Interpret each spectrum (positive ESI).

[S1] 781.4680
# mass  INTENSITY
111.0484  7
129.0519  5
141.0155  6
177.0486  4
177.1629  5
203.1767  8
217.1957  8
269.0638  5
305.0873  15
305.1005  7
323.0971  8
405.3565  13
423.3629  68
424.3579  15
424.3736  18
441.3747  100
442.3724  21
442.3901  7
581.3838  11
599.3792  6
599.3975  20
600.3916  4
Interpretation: C42H69O13+; most likely C42H68O13 as [M+H]+. No structure assigned. RT = 7.3 min.
Annotated peaks: 177.1629: C13H21+; 217.1957: C16H25+; 269.0638: C12H13O7+; 305.0873: C12H17O9+; 305.1005: C16H17O6+; 323.0971: C12H19O10+; 405.3565: C23H49O5+; 423.3629: C30H47O+; 441.3747: C30H49O2+; 581.3838: C29H57O11+; 599.3792: C32H55O10+

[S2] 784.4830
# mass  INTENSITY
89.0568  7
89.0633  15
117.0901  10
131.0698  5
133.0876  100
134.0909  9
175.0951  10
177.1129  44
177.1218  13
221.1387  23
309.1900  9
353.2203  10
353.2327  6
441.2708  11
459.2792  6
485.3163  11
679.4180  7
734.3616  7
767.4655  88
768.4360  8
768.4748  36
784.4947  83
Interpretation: Composition C34H74NO18+; not identified further. Likely class: Organooxygen compounds. RT = 5.0 min.
Annotated peaks: 117.0901: C6H13O2+; 131.0698: C6H11O3+; 175.0951: C8H15O4+; 177.1129: C8H17O4+; 221.1387: C10H21O5+; 309.1900: C14H29O7+; 353.2327: C20H33O5+; 459.2792: C20H43O11+; 767.4655: C34H71O18+ loss of NH3; 784.4947: C34H74NO18+ (precursor)

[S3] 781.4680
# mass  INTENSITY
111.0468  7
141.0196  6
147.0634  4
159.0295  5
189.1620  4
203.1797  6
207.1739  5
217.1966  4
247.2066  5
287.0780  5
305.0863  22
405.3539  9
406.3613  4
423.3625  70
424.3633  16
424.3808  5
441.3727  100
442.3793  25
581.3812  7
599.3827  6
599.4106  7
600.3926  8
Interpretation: C42H69O13+; most likely C42H68O13 as [M+H]+. No structure assigned. RT = 7.3 min.
Annotated peaks: 141.0196: C6H5O4+; 159.0295: C6H7O5+; 189.1620: C14H21+; 203.1797: C15H23+; 207.1739: C14H23O+; 217.1966: C16H25+; 247.2066: C17H27O+; 287.0780: C12H15O8+; 305.0863: C12H17O9+; 423.3625: C30H47O+; 441.3727: C30H49O2+; 599.3827: C32H55O10+

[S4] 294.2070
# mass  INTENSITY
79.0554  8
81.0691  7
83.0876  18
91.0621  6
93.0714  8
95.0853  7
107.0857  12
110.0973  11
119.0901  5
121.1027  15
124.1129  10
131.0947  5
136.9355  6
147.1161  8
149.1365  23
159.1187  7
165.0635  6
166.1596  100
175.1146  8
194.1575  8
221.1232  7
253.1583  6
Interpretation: Composition C17H28NO3+; not identified further. RT = 7.8 min.
Annotated peaks: 79.0554: C6H7+; 81.0691: C6H9+; 93.0714: C7H9+; 95.0853: C7H11+; 107.0857: C8H11+; 110.0973: C7H12N+; 121.1027: C9H13+; 124.1129: C8H14N+; 147.1161: C11H15+; 166.1596: C11H20N+

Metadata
Source given for the study: cover crops
Preparation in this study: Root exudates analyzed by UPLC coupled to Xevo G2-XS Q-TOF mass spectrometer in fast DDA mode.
Sample metadata: material: root exudate
Title: CoverCrop RootExudates LCMS/MS DDA
